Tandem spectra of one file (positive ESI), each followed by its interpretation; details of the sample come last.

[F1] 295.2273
strong (>30%): 277.2158 [C18H29O2+] 295.2255 [precursor] 151.1119 [C10H15O+]
medium (5-30%): 278.2157 237.2172 203.1477 189.1118 135.0860 95.0508 [C6H7O+] 97.1017 [C7H13+] 158.1066 293.2104 198.1296 121.1029 [C9H13+] 177.0873 101.0561 199.1524 235.2019
Best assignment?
Ion formula C18H31O3+; adduct and structure open. It comes off at 6.2 min.

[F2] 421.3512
strong (>30%): 339.2906 [C21H39O3+] 239.1491 [C10H23O6+] 421.3509 [precursor] 133.0858
medium (5-30%): 340.2957 240.1557 89.0614 419.2364 151.0962 [C6H15O4+] 263.1949 177.1179 189.1263 269.1515 419.2993 419.3489 281.1856 131.0692 247.2331
Best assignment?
Likely formula C23H48O6 ([M+H]+, ion C23H49O6+). Likely class: Organooxygen compounds. It comes off at 7.1 min.
Structure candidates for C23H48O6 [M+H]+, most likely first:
2-[2-[2-[2-(2-tridecoxyethoxy)ethoxy]ethoxy]ethoxy]ethanol, CCCCCCCCCCCCCOCCOCCOCCOCCOCCO 0.30
CC(C)CCCCCCCCCCOCCOCCOCCOCCOCCO 0.05
none of these 0.65

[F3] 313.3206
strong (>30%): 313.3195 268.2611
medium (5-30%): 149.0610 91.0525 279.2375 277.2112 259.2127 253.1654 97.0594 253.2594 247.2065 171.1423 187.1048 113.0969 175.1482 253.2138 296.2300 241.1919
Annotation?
No confident match or formula. It comes off at 5.6 min.

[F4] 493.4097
strong (>30%): 493.4084 [precursor] 283.1741 [C12H27O7+] 177.1104
medium (5-30%): 133.0867 299.2932 [C19H39O2+] 89.0606 284.1758 343.3211 [C21H43O3+] 195.1232 [C8H19O5+] 221.1395 239.1464
weak (<5%): 134.0871 300.3020 449.3732 113.1272 212.2487 491.3358 178.1168
Identity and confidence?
Likely formula C27H56O7 ([M+H]+, ion C27H57O7+). It comes off at 7.7 min.
Structure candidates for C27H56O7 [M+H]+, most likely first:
CCCCCCCCCCCCCCCOCCOCCOCCOCCOCCOCCO 0.45
CC(C)CCCC(C)CCCC(C)CCOCCOCCOCCOCCOCCOCCO 0.04
none of these 0.51

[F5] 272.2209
strong (>30%): 272.2238 [precursor] 90.0564 [C3H8NO2+] 163.1484 [C12H19+]
medium (5-30%): 109.0641 [C7H9O+] 235.2001 151.1427 209.2612
Which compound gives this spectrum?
Likely formula C15H29NO3 ([M+H]+, ion C15H30NO3+). Likely class: Carboxylic acids and derivatives. It comes off at 5.8 min.
Structure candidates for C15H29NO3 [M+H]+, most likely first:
N-Dodecanoyl-N-methylglycine, CCCCCCCCCCCC(=O)N(C)CC(=O)O 0.30
none of these 0.70

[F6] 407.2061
strong (>30%): 327.2503 [C17H36NaO4+]
medium (5-30%): 407.2089 [precursor] 328.2534
What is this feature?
Likely formula C17H36O7S ([M+Na]+, ion C17H36NaO7S+). Likely class: Organic sulfuric acids and derivatives. It comes off at 5.5 min.
Structure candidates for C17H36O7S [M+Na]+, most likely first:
2-[2-(2-undecoxyethoxy)ethoxy]ethyl hydrogen sulfate, CCCCCCCCCCCOCCOCCOCCOS(=O)(=O)O 0.46
none of these 0.54

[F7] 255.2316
strong (>30%): 237.2209 [C16H29O+] 255.2306 [precursor] 219.2108 [C16H27+]
medium (5-30%): 149.1283 109.0990 135.1128 95.0845 185.1523 97.1013 [C7H13+] 111.0814 [C7H11O+] 129.0931 125.1005 99.0801 [C6H11O+] 213.1897 157.1233 [C9H17O2+] 220.2153 237.1851 167.1437 [C11H19O+]
Best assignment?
Ion formula C16H31O2+; adduct and structure open. It comes off at 6.1 min.

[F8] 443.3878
strong (>30%): 425.3799 [C30H49O+] 443.3903 [precursor] 95.0877
medium (5-30%): 177.1637 [C13H21+] 149.1341 [C11H17+] 123.1183 [C9H15+] 407.3641 189.1655 [C14H21+] 187.1541 231.2205 203.1782 241.2009 315.2693 [C22H35O+] 127.1092 137.1274 190.1707 97.1026 [C7H13+] 165.1293 [C11H17O+]
What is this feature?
Ion formula C30H51O2+; adduct and structure open. It comes off at 8.8 min.

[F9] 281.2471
strong (>30%): 263.2382 [C18H31O+] 245.2269 [C18H29+] 281.2480 [precursor]
medium (5-30%): 264.2401 97.1020 [C7H13+] 111.1191 179.1457 83.0860 [C6H11+] 165.1280 [C11H17O+] 95.0879 246.2338 151.1129 [C10H15O+] 179.1790 [C13H23+] 123.1165 [C9H15+] 193.1598 [C13H21O+] 211.1683 197.1535 [C12H21O2+] 125.1307
Which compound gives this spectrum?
Ion formula C18H33O2+; adduct and structure open. Likely class: Fatty Acyls. It comes off at 7.5 min.

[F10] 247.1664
strong (>30%): 124.0881 [C6H10N3+]
medium (5-30%): 165.1138 [C8H13N4+] 247.1672 [precursor] 230.1433 125.0901
weak (<5%): 126.1295
What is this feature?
Ion formula C12H19N6+; adduct and structure open. It comes off at 8.4 min.

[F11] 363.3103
strong (>30%): 363.3100 [precursor] 195.1228 [C8H19O5+]
medium (5-30%): 133.0865 89.0601 177.1130 257.2477 [C16H33O2+] 196.1250
weak (<5%): 107.0716 151.0957 [C6H15O4+] 169.1963 [C12H25+] 213.2225 [C14H29O+] 85.1036 99.1211 117.0901
What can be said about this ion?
Neutral formula C20H42O5 ([M+H]+); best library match 3,6,9,12-Tetraoxatetracosan-1-ol, SMILES CCCCCCCCCCCCOCCOCCOCCOCCO. Chain, branch and double-bond positions are not determined. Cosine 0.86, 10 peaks. It comes off at 6.7 min.

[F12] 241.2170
strong (>30%): 223.2065 [C15H27O+] 241.2161 [precursor] 205.1941
medium (5-30%): 185.1542 [C11H21O2+] 224.2124 206.1993 129.0910 [C7H13O2+] 167.1392 199.1722 181.1633 125.0932 139.1119 [C9H15O+] 143.1092 115.0757 [C6H11O2+] 171.1378 [C10H19O2+] 125.1326 [C9H17+] 107.0863 [C8H11+] 158.1273
What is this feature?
Likely formula C15H28O2 ([M+H]+, ion C15H29O2+). It comes off at 6.8 min.

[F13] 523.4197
strong (>30%): 523.4196 [precursor] 327.2007 [C14H31O8+] 177.1121 133.0852
medium (5-30%): 285.2767 89.0589 329.3019 263.2362 [C18H31O+] 239.1469 328.2056 221.1391 283.1782 [C12H27O7+] 286.2801 111.1153 134.0913 197.2238
weak (<5%): 435.3635 265.1648 [C12H25O6+]
Best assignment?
Likely formula C28H58O8 ([M+H]+, ion C28H59O8+). Likely class: Organooxygen compounds. It comes off at 7.3 min.
Structure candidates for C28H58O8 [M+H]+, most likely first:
CCCCCCCCCCCCCCOCCOCCOCCOCCOCCOCCOCCO 0.45
none of these 0.55

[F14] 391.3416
strong (>30%): 391.3398 [precursor] 195.1224 [C8H19O5+]
medium (5-30%): 133.0864 89.0618 177.1142 285.2791 [C18H37O2+]
weak (<5%): 196.1246 197.2233 141.1647 [C10H21+] 107.0720 [C4H11O3+] 85.1028 [C6H13+] 113.1353 241.2527 95.0573 239.1689 389.2733 286.2810 97.1043
Which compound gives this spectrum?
Likely formula C22H46O5 ([M+H]+, ion C22H47O5+). Likely class: Organooxygen compounds. It comes off at 7.4 min.
Structure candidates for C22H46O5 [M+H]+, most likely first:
2-[2-[2-(2-tetradecoxyethoxy)ethoxy]ethoxy]ethanol, CCCCCCCCCCCCCCOCCOCCOCCOCCO 0.48
none of these 0.52

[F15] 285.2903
strong (>30%): 285.2888 [precursor] 240.2322 [C15H30NO+]
medium (5-30%): 241.2357 95.0887
weak (<5%): 155.1082 251.2066 179.1789 89.0610 243.2357 283.2692 147.1073 267.2318 209.1481 239.8916 231.0544 269.1408
What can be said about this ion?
Likely formula C17H36N2O ([M+H]+, ion C17H37N2O+). It comes off at 4.9 min.
Structure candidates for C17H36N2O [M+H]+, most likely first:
N-[3-(Dimethylamino)propyl]dodecanamide, CCCCCCCCCCCC(=O)NCCCN(C)C 0.06
N-[2-(dimethylamino)ethyl]tridecanamide, CCCCCCCCCCCCC(=O)NCCN(C)C 0.04
none of these 0.90

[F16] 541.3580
strong (>30%): 171.1377 [C10H19O2+]
medium (5-30%): 541.3582 [precursor] 172.1399 133.0870 [C6H13O3+]
weak (<5%): 173.1428 215.1643 193.0684 285.1828
What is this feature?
Ion formula C26H53O11+; adduct and structure open. Another ion of the same compound would help confirm this. It comes off at 5.0 min.

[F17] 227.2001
strong (>30%): 209.1891 [C14H25O+] 227.1973 191.1811 [C14H23+]
medium (5-30%): 130.1297 139.1159 129.0844 111.0444 135.1188 171.1404 209.2396 192.1894 109.0983 168.1051 122.0987 111.0786 204.9640
weak (<5%): 157.1223 [C9H17O2+] 209.8550
Which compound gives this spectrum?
Likely formula C14H26O2 ([M+H]+, ion C14H27O2+). It comes off at 6.5 min.
Structure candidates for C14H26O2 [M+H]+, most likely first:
delta-Tetradecalactone, CCCCCCCCCC1CCCC(=O)O1 0.38
4-decyl-3-methyloxetan-2-one, CCCCCCCCCCC1OC(=O)C1C 0.07
5-[(3R,6S)-3,6-dimethyloctyl]oxolan-2-one, CCC(C)CCC(C)CCC1CCC(=O)O1 0.07
5-(5-methylnonyl)oxolan-2-one, CCCCC(C)CCCCC1CCC(=O)O1 0.05
none of these 0.43

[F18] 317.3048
strong (>30%): 107.0709 [C4H11O3+]
medium (5-30%): 317.3057 [precursor] 89.0601 108.0732 255.2719 113.1331 [C8H17+]
weak (<5%): 85.0991 211.2424 97.0976 155.1804 141.1641 315.3360
What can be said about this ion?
Likely formula C19H40O3 ([M+H]+, ion C19H41O3+). It comes off at 7.8 min.
Structure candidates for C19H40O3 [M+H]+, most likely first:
2-(2-pentadecoxyethoxy)ethanol, CCCCCCCCCCCCCCCOCCOCCO 0.50
2-[2-(3,7,11-trimethyldodecoxy)ethoxy]ethanol, CC(C)CCCC(C)CCCC(C)CCOCCOCCO 0.04
none of these 0.46

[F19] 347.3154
strong (>30%): 151.0972 [C6H15O4+] 347.3169 [precursor] 133.0866 89.0620
medium (5-30%): 109.1029 [C8H13+] 152.1019 327.2922 328.2927 107.0720 [C4H11O3+] 253.2506 197.2315 95.0882
weak (<5%): 285.2806 [C18H37O2+] 137.1339 [C10H17+] 151.1483 [C11H19+] 91.0711 141.1659 113.1350
What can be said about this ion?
Likely formula C20H42O4 ([M+H]+, ion C20H43O4+). Likely class: Organooxygen compounds. It comes off at 7.4 min.
Structure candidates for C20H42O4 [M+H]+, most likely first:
2-[2-(2-tetradecoxyethoxy)ethoxy]ethanol, CCCCCCCCCCCCCCOCCOCCOCCO 0.61
none of these 0.39

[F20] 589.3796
strong (>30%): 277.1830 207.1051 [C9H19O3S+] 221.1199
medium (5-30%): 193.0898 [C8H17O3S+] 179.0744 [C7H15O3S+] 295.1938 235.1371 [C11H23O3S+] 97.1012 [C7H13+] 85.1018 [C6H13+] 125.1315 165.0594 [C6H13O3S+] 278.1879 111.1171 [C8H15+] 194.0894 99.1157 139.1477 [C10H19+] 195.2107 [C14H27+] 208.1100
Best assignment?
Ion formula C28H61O8S2+; adduct and structure open. It comes off at 4.8 min.

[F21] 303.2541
strong (>30%): 285.2425 [C17H33O3+] 211.2065 [C14H27O+]
medium (5-30%): 286.2504 95.0858 [C7H11+] 212.2074 111.1169 [C8H15+] 137.1310 229.2168 [C14H29O2+] 83.0847 [C6H11+] 193.1975 115.1190 123.1167 [C9H15+] 301.1520 195.1401 247.2235
weak (<5%): 182.0779 151.1459 81.0669
What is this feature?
Level 3: C17H34O4 | [M+H]+ | MG 14:0 or isomer. Class: monoacylglycerol. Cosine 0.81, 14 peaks. It comes off at 6.5 min.

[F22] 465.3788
strong (>30%): 465.3772 [precursor] 133.0856 283.1753 [C12H27O7+] 255.2311 [C16H31O2+]
medium (5-30%): 177.1133 383.3152 [C23H43O4+] 271.2636 [C17H35O2+] 89.0620 384.3173 183.2069 315.2870 256.2344 221.1374 463.2642 421.3529 [C23H49O6+]
weak (<5%): 284.1786 227.2370 [C15H31O+] 239.1512 [C10H23O6+]
Identity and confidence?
Likely formula C25H52O7 ([M+H]+, ion C25H53O7+). Likely class: Organooxygen compounds. It comes off at 7.0 min.
Structure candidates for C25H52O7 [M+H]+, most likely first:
CCCCCCCCCCCCCOCCOCCOCCOCCOCCOCCO 0.26
CC(C)CCCCCCCCCCOCCOCCOCCOCCOCCOCCO 0.04
none of these 0.70

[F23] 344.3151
strong (>30%): 308.2968 [C20H38NO+] 326.3061 [C20H40NO2+] 240.2316 [C15H30NO+]
medium (5-30%): 309.2977 344.3179 [precursor] 225.2228 [C15H29O+] 278.2832 [C19H36N+] 163.0759 109.1032 243.2532 290.2811 184.0984 125.0945 135.1226 243.2218 105.0304 107.0539 184.1256
Identity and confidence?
Likely formula C20H41NO3 ([M+H]+, ion C20H42NO3+). It comes off at 5.5 min.

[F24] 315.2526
strong (>30%): 223.2061 [C15H27O+] 205.1969 [C15H25+]
medium (5-30%): 315.2518 [precursor] 241.2150 297.2397 224.2083 121.1021 [C9H13+] 206.1970 123.1160 [C9H15+] 149.0629 109.0991 149.1343 [C11H17+] 108.0894 157.1217 [C9H17O2+] 75.0434 [C3H7O2+] 111.1179 [C8H15+] 129.0893 199.1525
What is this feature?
Likely formula C18H34O4 ([M+H]+, ion C18H35O4+). It comes off at 6.4 min.

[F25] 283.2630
strong (>30%): 265.2515 [C18H33O+] 247.2444 [C18H31+] 283.2638 [precursor]
medium (5-30%): 266.2563 181.1572 167.1436 [C11H19O+] 153.1263 163.1465 248.2424 199.1679 213.1833 121.1006 [C9H13+] 139.1120 [C9H15O+] 111.1157 177.1600 135.1189 157.1221 [C9H17O2+] 171.1381 [C10H19O2+]
What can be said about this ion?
Ion formula C18H35O2+; adduct and structure open. It comes off at 7.8 min.

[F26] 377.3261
strong (>30%): 377.3252 [precursor] 195.1236 [C8H19O5+]
medium (5-30%): 133.0869 89.0605 177.1136 196.1261
weak (<5%): 227.2414 151.0950 271.2617 315.2873 85.1020 [C6H13+] 183.2099 255.2366 333.2949 97.1004 272.2670 127.1495 111.1132
Annotation?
Likely formula C21H44O5 ([M+H]+, ion C21H45O5+). Likely class: Organooxygen compounds. It comes off at 7.0 min.
Structure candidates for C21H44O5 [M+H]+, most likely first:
2-[2-[2-(2-tridecoxyethoxy)ethoxy]ethoxy]ethanol, CCCCCCCCCCCCCOCCOCCOCCOCCO 0.43
2-[2-[2-[2-(11-methyldodecoxy)ethoxy]ethoxy]ethoxy]ethanol, CC(C)CCCCCCCCCCOCCOCCOCCOCCO 0.05
none of these 0.52

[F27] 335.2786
strong (>30%): 335.2779 [precursor] 195.1224 [C8H19O5+]
medium (5-30%): 133.0866 177.1106 229.2224 107.0701 [C4H11O3+] 185.1896 [C12H25O+] 89.0573 141.1649 [C10H21+] 271.1817
weak (<5%): 107.0871 [C8H11+] 226.2249 139.1505 175.1454 196.1291 219.0318 86.1041 295.2263
What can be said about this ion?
Likely formula C18H38O5 ([M+H]+, ion C18H39O5+). Likely class: Organooxygen compounds. It comes off at 6.0 min.
Structure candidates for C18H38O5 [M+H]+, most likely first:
2-[2-[2-(2-decoxyethoxy)ethoxy]ethoxy]ethanol, CCCCCCCCCCOCCOCCOCCOCCO 0.38
2-[2-[2-[2-(2-methylnonoxy)ethoxy]ethoxy]ethoxy]ethanol, CCCCCCCC(C)COCCOCCOCCOCCO 0.03
none of these 0.59

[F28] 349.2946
strong (>30%): 349.2955 [precursor] 195.1240 [C8H19O5+]
medium (5-30%): 133.0882 199.1718 177.1123 243.2352 253.2154 [C16H29O2+] 89.0603 178.1170
weak (<5%): 199.2054 [C13H27O+] 259.1969 95.0853 [C7H11+] 196.1199 239.2490 104.0715 107.0700 [C4H11O3+] 155.1719 347.2832
Identity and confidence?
Likely formula C19H40O5 ([M+H]+, ion C19H41O5+). Likely class: Organooxygen compounds. It comes off at 5.6 min.
Structure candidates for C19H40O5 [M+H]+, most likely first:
2-[2-[2-(2-undecoxyethoxy)ethoxy]ethoxy]ethanol, CCCCCCCCCCCOCCOCCOCCOCCO 0.37
2-[2-[2-[2-(3-methyldecoxy)ethoxy]ethoxy]ethoxy]ethanol, CCCCCCCC(C)CCOCCOCCOCCOCCO 0.06
2-[2-[2-(2-undecan-5-yloxyethoxy)ethoxy]ethoxy]ethanol, CCCCCCC(CCCC)OCCOCCOCCOCCO 0.05
2-[2-[2-[2-(2-methyldecoxy)ethoxy]ethoxy]ethoxy]ethanol, CCCCCCCCC(C)COCCOCCOCCOCCO 0.04
2-[2-[2-[2-(2-ethylnonoxy)ethoxy]ethoxy]ethoxy]ethanol, CCCCCCCC(CC)COCCOCCOCCOCCO 0.04
none of these 0.44

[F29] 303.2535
strong (>30%): 285.2423 [C17H33O3+] 211.2063 [C14H27O+]
medium (5-30%): 212.2128 286.2467 107.0701 95.0848 [C7H11+] 193.1974 [C14H25+] 97.1022 [C7H13+] 303.2509 [precursor] 109.1026 [C8H13+] 229.2203
weak (<5%): 75.0433 [C3H7O2+] 111.1161 [C8H15+] 123.1164 [C9H15+] 241.2215 213.2095 85.0987 103.0744
Which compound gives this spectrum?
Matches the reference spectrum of MG 14:0: C17H34O4, ion [M+H]+. Belongs to monoacylglycerol. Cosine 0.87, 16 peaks. It comes off at 6.5 min.

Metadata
Organism: Homo sapiens
Instrument: maXis
Preparation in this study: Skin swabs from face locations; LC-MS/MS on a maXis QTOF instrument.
Run details: material: facial skin swab; time: day 1, 24 hours after first use; treatment: Colgate facial cleanser
Dataset: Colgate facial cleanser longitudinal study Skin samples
Tags: Facial cleanser, skin, temporal
